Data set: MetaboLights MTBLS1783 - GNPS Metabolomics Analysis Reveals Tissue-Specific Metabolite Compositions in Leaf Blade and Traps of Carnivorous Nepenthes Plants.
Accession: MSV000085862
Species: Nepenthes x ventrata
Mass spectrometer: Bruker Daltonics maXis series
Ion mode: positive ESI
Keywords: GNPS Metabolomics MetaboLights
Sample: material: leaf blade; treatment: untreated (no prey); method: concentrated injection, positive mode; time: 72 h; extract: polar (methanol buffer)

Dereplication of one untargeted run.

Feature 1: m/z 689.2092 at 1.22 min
106.9489, 6 | 122.9255, 12 | 124.9246, 5 | 236.9081, 6 |
258.9029, 4 | 306.8847, 5 | 419.0392, 4 | 509.1533, 5 |
527.1574, 100 (C18H32NaO16+) | 528.1624, 43 | 529.1620, 7 | 689.2128, 38 (C24H42NaO21+ (precursor))
Assignment: C24H42NaO21+; most likely C24H42O21 as [M+Na]+. No structure assigned.

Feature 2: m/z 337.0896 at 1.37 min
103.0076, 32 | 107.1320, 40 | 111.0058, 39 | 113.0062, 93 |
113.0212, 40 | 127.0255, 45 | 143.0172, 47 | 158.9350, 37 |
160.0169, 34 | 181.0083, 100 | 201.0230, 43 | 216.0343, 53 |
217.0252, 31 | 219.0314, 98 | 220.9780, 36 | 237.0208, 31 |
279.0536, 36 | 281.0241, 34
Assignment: Not annotated.

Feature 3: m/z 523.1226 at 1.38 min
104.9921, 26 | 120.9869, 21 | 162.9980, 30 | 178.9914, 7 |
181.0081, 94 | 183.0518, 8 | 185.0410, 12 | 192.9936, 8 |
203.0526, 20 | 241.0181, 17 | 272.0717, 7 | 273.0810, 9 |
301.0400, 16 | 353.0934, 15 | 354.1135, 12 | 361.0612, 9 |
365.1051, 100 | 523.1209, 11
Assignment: Not annotated.

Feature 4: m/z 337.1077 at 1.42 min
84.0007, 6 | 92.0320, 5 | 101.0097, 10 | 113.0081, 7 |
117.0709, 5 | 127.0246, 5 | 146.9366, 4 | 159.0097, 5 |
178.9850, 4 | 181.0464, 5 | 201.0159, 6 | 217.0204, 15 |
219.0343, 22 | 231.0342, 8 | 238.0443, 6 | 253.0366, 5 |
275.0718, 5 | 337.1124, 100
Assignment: Unknown.

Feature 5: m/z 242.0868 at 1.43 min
45.0350, 15 | 55.0184, 14 (C3H3O+) | 57.0336, 30 (C3H5O+) | 71.0120, 15 (C3H3O2+) |
73.0288, 20 (C3H5O2+) | 84.0812, 18 | 85.0290, 29 (C4H5O2+) | 87.0444, 11 (C4H7O2+) |
101.0235, 25 (C4H5O3+) | 115.0389, 46 (C5H7O3+) | 129.0176, 100 (C5H5O4+) | 133.0505, 18 |
134.0511, 16 | 143.0329, 45 (C6H7O4+ (loss of CH9NO4)) | 147.0274, 12 (C5H7O5+ (loss of C2H9NO3)) | 157.0119, 71 (C6H5O5+ (loss of CH11NO3)) |
161.0440, 37 (C6H9O5+ (loss of CH7NO3)) | 189.0399, 93
Assignment: C7H16NO8+; most likely C7H12O8 as [M+NH4]+. No structure assigned.

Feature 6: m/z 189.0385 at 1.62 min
45.0333, 56 (C2H5O+) | 55.0177, 100 (C3H3O+) | 57.0340, 97 (C3H5O+) | 59.0137, 11 |
59.0376, 8 | 59.0475, 12 | 61.0307, 9 | 71.0145, 11 |
72.0151, 8 | 73.0274, 23 (C3H5O2+) | 83.0134, 21 (C4H3O2+) | 98.0588, 12 |
98.9857, 11 | 101.0222, 52 (C4H5O3+ (loss of C3H4O3)) | 115.0384, 30 (C5H7O3+ (loss of C2H2O3)) | 129.0161, 21 |
133.0487, 8 (C5H9O4+ (loss of C2O2)) | 157.0137, 45
Assignment: C7H9O6+; most likely C7H8O6 as [M+H]+. No structure assigned.
Candidates for C7H8O6 [M+H]+, with the chance of each: 5-(1-hydroxy-2-methoxyethyl)oxolane-2,3,4-trione, COCC(O)C1OC(=O)C(=O)C1=O: 0.05; COC1=C(O)C(=O)OC1C(=O)CO (in silico): 0.04; COC(=O)C1OC(=O)C(O)=C1OC (in silico): 0.04; something else: 0.87

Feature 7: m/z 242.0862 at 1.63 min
45.0330, 48 (C2H5O+) | 46.0411, 15 | 55.0173, 20 (C3H3O+) | 57.0340, 46 (C3H5O+) |
69.0353, 31 | 73.0285, 15 (C3H5O2+) | 85.0283, 17 (C4H5O2+) | 87.0437, 35 (C4H7O2+) |
98.9826, 24 | 115.0382, 83 (C5H7O3+) | 129.0181, 54 (C5H5O4+) | 130.0205, 16 |
133.0511, 43 | 143.0354, 85 | 157.0128, 79 (C6H5O5+ (loss of CH11NO3)) | 161.0437, 74 (C6H9O5+ (loss of CH7NO3)) |
189.0396, 100 (C7H9O6+ (loss of 2 H2O + NH3)) | 189.0655, 12
Assignment: C7H16NO8+; most likely C7H12O8 as [M+NH4]+. No structure assigned.

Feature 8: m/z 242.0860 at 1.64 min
45.0331, 26 (C2H5O+) | 49.9495, 14 | 56.0765, 12 | 57.0326, 43 (C3H5O+) |
71.0128, 31 (C3H3O2+) | 73.0288, 26 (C3H5O2+) | 85.0291, 12 | 98.9831, 23 |
101.0233, 43 (C4H5O3+) | 109.0287, 37 (C6H5O2+) | 111.0079, 16 (C5H3O3+) | 115.0385, 49 (C5H7O3+) |
129.0186, 89 (C5H5O4+) | 133.0112, 16 | 143.0331, 73 (C6H7O4+ (loss of CH9NO4)) | 157.0141, 66 |
161.0441, 70 (C6H9O5+ (loss of CH7NO3)) | 189.0390, 100 (C7H9O6+ (loss of 2 H2O + NH3))
Assignment: C7H16NO8+; most likely C7H12O8 as [M+NH4]+. No structure assigned.

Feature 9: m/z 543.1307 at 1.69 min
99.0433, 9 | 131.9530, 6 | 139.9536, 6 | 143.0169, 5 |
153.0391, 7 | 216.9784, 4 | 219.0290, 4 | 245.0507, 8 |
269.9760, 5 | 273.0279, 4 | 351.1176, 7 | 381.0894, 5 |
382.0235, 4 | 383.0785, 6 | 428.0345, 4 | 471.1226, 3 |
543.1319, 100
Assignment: Unknown.

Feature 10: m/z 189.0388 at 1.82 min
44.9966, 5 (CHO2+) | 45.0327, 21 (C2H5O+) | 55.0179, 72 (C3H3O+) | 57.0334, 100 (C3H5O+) |
58.0381, 5 | 71.0127, 9 (C3H3O2+) | 73.0286, 22 (C3H5O2+) | 74.0720, 4 |
89.0237, 7 (C3H5O3+) | 101.0230, 40 (C4H5O3+ (loss of C3H4O3)) | 103.0396, 9 | 111.0101, 6 |
115.0370, 21 | 134.0287, 5 | 141.0181, 5 (C6H5O4+ (loss of CH4O2)) | 145.0112, 12 |
157.0115, 22 | 161.0640, 5
Assignment: C7H9O6+; most likely C7H8O6 as [M+H]+. No structure assigned.
Candidates for C7H8O6 [M+H]+, with the chance of each: 5-(1-hydroxy-2-methoxyethyl)oxolane-2,3,4-trione, COCC(O)C1OC(=O)C(=O)C1=O: 0.05; COC1=C(O)C(=O)OC1C(=O)CO (in silico): 0.04; COC(=O)C1OC(=O)C(O)=C1OC (in silico): 0.04; something else: 0.87

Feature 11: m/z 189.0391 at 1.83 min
44.9967, 11 (CHO2+) | 45.0337, 46 (C2H5O+) | 54.9929, 6 | 55.0177, 71 (C3H3O+) |
57.0332, 100 (C3H5O+) | 70.0286, 6 | 71.0118, 13 (C3H3O2+) | 73.0289, 14 (C3H5O2+) |
87.0071, 6 (C3H3O3+) | 87.0452, 17 | 89.0250, 9 | 101.0228, 39 (C4H5O3+ (loss of C3H4O3)) |
103.0398, 9 | 113.0241, 6 | 115.0394, 6 (C5H7O3+ (loss of C2H2O3)) | 129.0165, 15 |
145.0109, 11 | 157.0131, 31 (C6H5O5+ (loss of CH4O))
Assignment: C7H9O6+; most likely C7H8O6 as [M+H]+. No structure assigned.
Candidates for C7H8O6 [M+H]+, with the chance of each: 5-(1-hydroxy-2-methoxyethyl)oxolane-2,3,4-trione, COCC(O)C1OC(=O)C(=O)C1=O: 0.05; COC1=C(O)C(=O)OC1C(=O)CO (in silico): 0.04; COC(=O)C1OC(=O)C(O)=C1OC (in silico): 0.04; something else: 0.87

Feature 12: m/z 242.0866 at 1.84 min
45.0328, 20 (C2H5O+) | 58.0643, 12 | 70.9995, 12 | 71.0118, 22 (C3H3O2+) |
85.0283, 16 (C4H5O2+) | 98.9830, 28 | 101.0241, 39 | 115.0380, 22 (C5H7O3+) |
129.0176, 100 (C5H5O4+) | 131.0174, 13 | 133.0110, 12 | 133.0476, 16 |
134.0533, 16 | 143.0332, 26 (C6H7O4+ (loss of CH9NO4)) | 145.0480, 10 | 157.0119, 65 (C6H5O5+ (loss of CH11NO3)) |
161.0429, 73 (C6H9O5+ (loss of CH7NO3)) | 189.0394, 54 (C7H9O6+ (loss of 2 H2O + NH3))
Assignment: C7H16NO8+; most likely C7H12O8 as [M+NH4]+. No structure assigned.

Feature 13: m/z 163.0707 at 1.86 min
45.0332, 10 (C2H5O+) | 46.0282, 12 (CH4NO+) | 48.0446, 100 (CH6NO+) | 53.0377, 5 (C4H5+) |
56.0502, 12 (C3H6N+) | 68.0495, 6 (C4H6N+ (loss of CH5NO4)) | 68.9964, 5 (C3HO2+ (loss of C2H10N2O2)) | 69.0352, 6 |
70.0295, 6 | 73.0304, 11 | 74.0239, 64 (C2H4NO2+ (loss of C3H7NO2)) | 84.0437, 25 (C4H6NO+ (loss of CH5NO3)) |
85.0413, 5 | 88.0388, 11 (C3H6NO2+ (loss of C2H5NO2)) | 116.0337, 11 (C4H6NO3+ (loss of CH5NO)) | 116.0702, 11 |
117.0670, 9 | 149.0091, 6
Assignment: Tentative composition C5H11N2O4+. Class: Carboxylic acids and derivatives.
Candidates for C5H10N2O4 [M+H]+, with the chance of each: CN(O)C(=O)CC(N)C(=O)O (in silico): 0.09; 2-amino-4-(methoxyamino)-4-oxobutanoic acid, CONC(=O)CC(N)C(=O)O: 0.08; something else: 0.83

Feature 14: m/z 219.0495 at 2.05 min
45.0323, 13 | 45.0417, 10 | 59.0124, 17 (C2H3O2+) | 59.0493, 12 (C3H7O+) |
68.9963, 15 (C3HO2+) | 71.0124, 100 (C3H3O2+) | 72.9346, 9 | 73.0363, 10 |
87.0074, 11 (C3H3O3+) | 89.0357, 18 | 90.0553, 10 | 99.0010, 11 |
111.0053, 18 | 127.0017, 13 (C5H3O4+ (loss of C3H8O3)) | 131.0337, 66 (C5H7O4+ (loss of C3H4O3)) | 144.9577, 9 |
159.0305, 20 | 159.0796, 11
Assignment: The ion is C8H11O7+.
Candidates for C8H10O7 [M+H]+, with the chance of each: O=CCOCC(O)C1OC(=O)C(O)=C1O: 0.08; dimethyl (2S,3S)-3-hydroxy-5-oxooxolane-2,3-dicarboxylate, COC(=O)C1OC(=O)CC1(O)C(=O)OC (in silico): 0.03; something else: 0.89

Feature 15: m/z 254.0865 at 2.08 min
45.0341, 15 (C2H5O+) | 57.0339, 22 (C3H5O+) | 61.0288, 15 (C2H5O2+) | 68.0504, 16 |
71.0131, 44 (C3H3O2+) | 101.0236, 18 (C4H5O3+) | 113.0246, 18 | 115.0383, 19 (C5H7O3+) |
117.0180, 20 (C4H5O4+) | 131.0326, 80 (C5H7O4+) | 141.0170, 21 (C6H5O4+) | 145.0484, 37 (C6H9O4+) |
157.0528, 14 | 159.0280, 100 (C6H7O5+ (loss of C2H9NO3)) | 161.0422, 18 | 171.0246, 14 |
189.0365, 22 | 203.0576, 14
Assignment: C8H16NO8+; most likely C8H12O8 as [M+NH4]+. No structure assigned.
Candidates for C8H12O8 [M+NH4]+, with the chance of each: COC(=O)C(O)C(O)(CC(=O)O)C(=O)OC: 0.11; COC(=O)C1OC(O)C(O)OC1C(=O)OC (in silico): 0.04; something else: 0.85

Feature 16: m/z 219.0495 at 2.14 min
45.0331, 21 (C2H5O+) | 47.0497, 9 (C2H7O+) | 59.0131, 22 (C2H3O2+) | 61.0286, 16 (C2H5O2+) |
71.0123, 100 (C3H3O2+) | 73.0277, 6 (C3H5O2+) | 75.0446, 21 (C3H7O2+) | 89.0229, 6 (C3H5O3+) |
101.0224, 6 (C4H5O3+) | 103.0383, 16 (C4H7O3+) | 113.0239, 9 (C5H5O3+) | 117.0539, 10 (C5H9O3+) |
125.0261, 6 | 131.0330, 34 (C5H7O4+ (loss of C3H4O3)) | 141.0170, 8 (C6H5O4+ (loss of C2H6O3)) | 145.0508, 6 |
159.0299, 14 | 188.0199, 6
Assignment: C8H11O7+; most likely C8H10O7 as [M+H]+. No structure assigned.
Candidates for C8H10O7 [M+H]+, with the chance of each: dimethyl (2S,3S)-3-hydroxy-5-oxooxolane-2,3-dicarboxylate, COC(=O)C1OC(=O)CC1(O)C(=O)OC (in silico): 0.07; COC(=O)C(O)C1OC(=O)C(OC)=C1O (in silico): 0.03; something else: 0.90

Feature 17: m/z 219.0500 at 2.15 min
45.0327, 18 (C2H5O+) | 55.0173, 15 (C3H3O+) | 59.0125, 15 (C2H3O2+) | 71.0127, 100 (C3H3O2+) |
75.0449, 17 | 76.9959, 10 | 101.0226, 14 (C4H5O3+) | 102.0558, 12 |
103.0379, 28 (C4H7O3+) | 113.0238, 12 (C5H5O3+) | 126.0938, 11 | 127.0029, 21 (C5H3O4+ (loss of C3H8O3)) |
129.0201, 11 | 131.0342, 42 (C5H7O4+ (loss of C3H4O3)) | 141.0160, 15 | 157.0508, 10 |
159.0295, 38 | 172.0996, 11
Assignment: C8H11O7+; most likely C8H10O7 as [M+H]+. No structure assigned.
Candidates for C8H10O7 [M+H]+, with the chance of each: dimethyl (2S,3S)-3-hydroxy-5-oxooxolane-2,3-dicarboxylate, COC(=O)C1OC(=O)CC1(O)C(=O)OC (in silico): 0.07; COC(=O)C(O)C1OC(=O)C(OC)=C1O (in silico): 0.03; something else: 0.90

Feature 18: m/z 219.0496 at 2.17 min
45.0337, 15 (C2H5O+) | 47.0490, 4 (C2H7O+) | 59.0495, 6 (C3H7O+) | 61.0292, 11 (C2H5O2+) |
69.0322, 5 | 71.0128, 100 (C3H3O2+) | 75.0457, 6 | 89.0347, 5 |
103.0407, 12 | 113.0228, 6 (C5H5O3+) | 127.0023, 5 (C5H3O4+ (loss of C3H8O3)) | 131.0327, 17 (C5H7O4+ (loss of C3H4O3)) |
158.0611, 4 | 159.0282, 13 (C6H7O5+ (loss of C2H4O2))
Assignment: C8H11O7+; most likely C8H10O7 as [M+H]+. No structure assigned.
Candidates for C8H10O7 [M+H]+, with the chance of each: dimethyl (2S,3S)-3-hydroxy-5-oxooxolane-2,3-dicarboxylate, COC(=O)C1OC(=O)CC1(O)C(=O)OC (in silico): 0.07; COC(=O)C(O)C1OC(=O)C(OC)=C1O (in silico): 0.03; something else: 0.90

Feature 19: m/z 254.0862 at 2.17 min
45.0333, 12 (C2H5O+) | 59.0125, 13 (C2H3O2+) | 71.0132, 29 (C3H3O2+) | 85.0291, 8 (C4H5O2+) |
103.0388, 22 (C4H7O3+) | 111.0094, 7 | 116.0335, 7 | 127.0382, 5 (C6H7O3+) |
129.0191, 14 | 131.0342, 59 (C5H7O4+) | 143.0372, 9 | 145.0476, 17 |
157.0502, 13 | 159.0281, 100 (C6H7O5+ (loss of C2H9NO3)) | 160.0316, 9 | 163.0605, 10 (C6H11O5+ (loss of C2H5NO3)) |
191.0538, 12 (C7H11O6+ (loss of CH5NO2)) | 219.0486, 34 (C8H11O7+ (loss of H2O + NH3))
Assignment: C8H16NO8+; most likely C8H12O8 as [M+NH4]+. No structure assigned.
Candidates for C8H12O8 [M+NH4]+, with the chance of each: COC(=O)C(O)C(O)(CC(=O)O)C(=O)OC: 0.11; COC(=O)C1OC(O)C(O)OC1C(=O)OC (in silico): 0.04; something else: 0.85

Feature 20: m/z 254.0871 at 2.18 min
55.0172, 6 (C3H3O+) | 59.0142, 16 | 59.0493, 9 (C3H7O+) | 71.0131, 41 (C3H3O2+) |
99.0056, 6 | 103.0392, 10 (C4H7O3+) | 111.0051, 6 | 115.0406, 6 |
131.0333, 47 (C5H7O4+) | 133.0474, 5 | 141.0194, 10 | 143.0336, 19 (C6H7O4+) |
145.0489, 6 (C6H9O4+) | 157.0502, 10 | 159.0282, 100 (C6H7O5+ (loss of C2H9NO3)) | 163.0613, 9 |
203.0538, 8 | 219.0490, 18 (C8H11O7+ (loss of H2O + NH3))
Assignment: C8H16NO8+; most likely C8H12O8 as [M+NH4]+. No structure assigned.
Candidates for C8H12O8 [M+NH4]+, with the chance of each: COC(=O)C(O)C(O)(CC(=O)O)C(=O)OC: 0.11; COC(=O)C1OC(O)C(O)OC1C(=O)OC (in silico): 0.04; something else: 0.85

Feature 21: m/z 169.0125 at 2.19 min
51.0221, 12 (C4H3+) | 57.0337, 4 | 68.9993, 6 | 82.0282, 5 |
95.0129, 20 (C5H3O2+ (loss of C2H2O3)) | 95.0303, 6 | 97.0289, 4 (C5H5O2+ (loss of C2O3)) | 123.0075, 100 |
124.0086, 6 | 141.0184, 12 (C6H5O4+ (loss of CO))
Assignment: C7H5O5+; most likely C7H4O5 as [M+H]+. No structure assigned.
Candidates for C7H4O5 [M+H]+, with the chance of each: 3-(2,5-dioxofuran-3-yl)prop-2-enoic acid, O=C(O)C=CC1=CC(=O)OC1=O: 0.19; 6-formyl-4-oxopyran-2-carboxylic acid, O=Cc1cc(=O)cc(C(=O)O)o1: 0.06; O=Cc1cc(C(=O)O)oc(=O)c1 (in silico): 0.05; O=Cc1ccc(C(=O)O)oc1=O (in silico): 0.03; something else: 0.67

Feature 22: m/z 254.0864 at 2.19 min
45.0331, 16 (C2H5O+) | 55.0174, 9 (C3H3O+) | 61.0284, 7 (C2H5O2+) | 71.0121, 30 (C3H3O2+) |
75.0438, 7 (C3H7O2+) | 103.0377, 15 (C4H7O3+) | 131.0334, 43 (C5H7O4+) | 132.0390, 6 |
141.0179, 16 (C6H5O4+) | 145.0494, 14 (C6H9O4+) | 155.0800, 8 | 157.0493, 18 (C7H9O4+ (loss of CH7NO4)) |
159.0284, 100 (C6H7O5+ (loss of C2H9NO3)) | 160.0329, 11 | 173.0451, 8 | 189.0415, 6 |
191.0572, 8 | 219.0480, 15 (C8H11O7+ (loss of H2O + NH3))
Assignment: C8H16NO8+; most likely C8H12O8 as [M+NH4]+. No structure assigned.
Candidates for C8H12O8 [M+NH4]+, with the chance of each: COC(=O)C(O)C(O)(CC(=O)O)C(=O)OC: 0.11; COC(=O)C1OC(O)C(O)OC1C(=O)OC (in silico): 0.04; something else: 0.85

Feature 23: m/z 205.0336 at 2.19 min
45.0338, 32 (C2H5O+) | 55.0176, 100 (C3H3O+) | 58.0069, 8 | 59.0134, 9 (C2H3O2+) |
59.0497, 18 (C3H7O+) | 60.0444, 8 | 61.0289, 19 (C2H5O2+) | 83.0128, 18 (C4H3O2+) |
84.0455, 12 | 85.0276, 7 (C4H5O2+) | 87.0436, 26 (C4H7O2+) | 101.0587, 14 |
114.0528, 8 | 115.0379, 12 (C5H7O3+ (loss of C2H2O4)) | 142.0860, 14 | 146.0828, 32 |
149.0062, 9 | 181.0156, 10
Assignment: The ion is C7H9O7+.

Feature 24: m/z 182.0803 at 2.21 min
65.0383, 41 (C5H5+) | 68.9230, 7 | 77.0385, 48 (C6H5+) | 79.0564, 7 |
91.0539, 94 (C7H7+ (loss of C2H5NO3)) | 92.0580, 16 | 94.0408, 8 | 95.0486, 27 (C6H7O+ (loss of C3H5NO2)) |
105.0446, 30 | 107.0498, 24 | 108.0544, 11 | 117.0555, 9 |
119.0494, 73 (C8H7O+ (loss of CH5NO2)) | 123.0069, 7 | 123.0438, 55 (C7H7O2+ (loss of C2H5NO)) | 136.0753, 100 (C8H10NO+ (loss of CH2O2)) |
137.0806, 14 | 147.0478, 11
Assignment: [M+H]+ of C9H11NO3. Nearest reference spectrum Tyrosine, NC(Cc1ccc(O)cc1)C(=O)O; the fit is partial, so an isomer is as likely. Compound class: Organic acids and derivatives / Carboxylic acids and derivatives.

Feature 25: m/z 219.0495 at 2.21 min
45.0335, 21 (C2H5O+) | 47.0490, 5 (C2H7O+) | 55.0188, 5 | 59.0131, 19 (C2H3O2+) |
59.0504, 8 | 61.0286, 9 (C2H5O2+) | 71.0126, 100 (C3H3O2+) | 75.0447, 16 (C3H7O2+) |
99.0062, 6 | 103.0378, 12 (C4H7O3+) | 111.0065, 7 (C5H3O3+) | 113.0225, 5 (C5H5O3+) |
117.0163, 4 | 127.0015, 5 (C5H3O4+ (loss of C3H8O3)) | 129.0173, 6 (C5H5O4+ (loss of C3H6O3)) | 131.0334, 36 (C5H7O4+ (loss of C3H4O3)) |
159.0289, 18 (C6H7O5+ (loss of C2H4O2))
Assignment: C8H11O7+; most likely C8H10O7 as [M+H]+. No structure assigned.
Candidates for C8H10O7 [M+H]+, with the chance of each: dimethyl (2S,3S)-3-hydroxy-5-oxooxolane-2,3-dicarboxylate, COC(=O)C1OC(=O)CC1(O)C(=O)OC (in silico): 0.07; COC(=O)C(O)C1OC(=O)C(OC)=C1O (in silico): 0.03; something else: 0.90

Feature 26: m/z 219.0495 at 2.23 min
45.0334, 18 (C2H5O+) | 47.0482, 5 (C2H7O+) | 59.0130, 21 (C2H3O2+) | 59.0484, 5 (C3H7O+) |
61.0281, 11 (C2H5O2+) | 68.9968, 4 (C3HO2+) | 71.0127, 100 (C3H3O2+) | 75.0441, 23 (C3H7O2+) |
103.0390, 14 (C4H7O3+) | 113.0223, 8 (C5H5O3+) | 127.0018, 8 (C5H3O4+ (loss of C3H8O3)) | 131.0340, 35 (C5H7O4+ (loss of C3H4O3)) |
159.0281, 18 (C6H7O5+ (loss of C2H4O2))
Assignment: The ion is C8H11O7+.

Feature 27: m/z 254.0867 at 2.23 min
45.0321, 5 | 59.0129, 10 (C2H3O2+) | 68.9968, 5 (C3HO2+) | 71.0133, 21 (C3H3O2+) |
85.0280, 13 (C4H5O2+) | 103.0383, 10 (C4H7O3+) | 129.0165, 6 | 131.0335, 40 (C5H7O4+) |
133.0486, 9 (C5H9O4+) | 141.0175, 15 (C6H5O4+) | 143.0327, 5 (C6H7O4+) | 145.0494, 9 (C6H9O4+) |
157.0493, 13 (C7H9O4+ (loss of CH7NO4)) | 159.0286, 100 (C6H7O5+ (loss of C2H9NO3)) | 160.0331, 6 | 177.0389, 5 (C6H9O6+ (loss of C2H7NO2)) |
191.0530, 9 | 219.0496, 22 (C8H11O7+ (loss of H2O + NH3))
Assignment: C8H16NO8+; most likely C8H12O8 as [M+NH4]+. No structure assigned.
Candidates for C8H12O8 [M+NH4]+, with the chance of each: COC(=O)C(O)C(O)(CC(=O)O)C(=O)OC: 0.11; COC(=O)C1OC(O)C(O)OC1C(=O)OC (in silico): 0.04; something else: 0.85

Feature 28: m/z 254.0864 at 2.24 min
59.0136, 6 | 71.0124, 15 (C3H3O2+) | 103.0394, 6 (C4H7O3+) | 131.0332, 40 (C5H7O4+) |
133.0496, 5 (C5H9O4+) | 141.0177, 8 (C6H5O4+) | 145.0468, 5 | 159.0284, 100 (C6H7O5+ (loss of C2H9NO3)) |
160.0324, 5 | 191.0551, 5 (C7H11O6+ (loss of CH5NO2)) | 219.0481, 13 (C8H11O7+ (loss of H2O + NH3))
Assignment: C8H16NO8+; most likely C8H12O8 as [M+NH4]+. No structure assigned.
Candidates for C8H12O8 [M+NH4]+, with the chance of each: COC(=O)C(O)C(O)(CC(=O)O)C(=O)OC: 0.11; COC(=O)C1OC(O)C(O)OC1C(=O)OC (in silico): 0.04; something else: 0.85

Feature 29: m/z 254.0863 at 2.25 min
45.0332, 6 (C2H5O+) | 59.0131, 10 (C2H3O2+) | 59.0496, 8 (C3H7O+) | 68.9972, 4 (C3HO2+) |
71.0126, 45 (C3H3O2+) | 101.0230, 5 (C4H5O3+) | 103.0385, 13 (C4H7O3+) | 131.0334, 48 (C5H7O4+) |
133.0489, 8 (C5H9O4+) | 141.0183, 9 (C6H5O4+) | 143.0326, 8 (C6H7O4+) | 145.0488, 11 (C6H9O4+) |
157.0481, 12 (C7H9O4+ (loss of CH7NO4)) | 159.0282, 100 (C6H7O5+ (loss of C2H9NO3)) | 160.0340, 5 | 173.0444, 4 (C7H9O5+ (loss of CH7NO3)) |
191.0550, 10 (C7H11O6+ (loss of CH5NO2)) | 219.0510, 14
Assignment: C8H16NO8+; most likely C8H12O8 as [M+NH4]+. No structure assigned.
Candidates for C8H12O8 [M+NH4]+, with the chance of each: COC(=O)C(O)C(O)(CC(=O)O)C(=O)OC: 0.11; COC(=O)C1OC(O)C(O)OC1C(=O)OC (in silico): 0.04; something else: 0.85
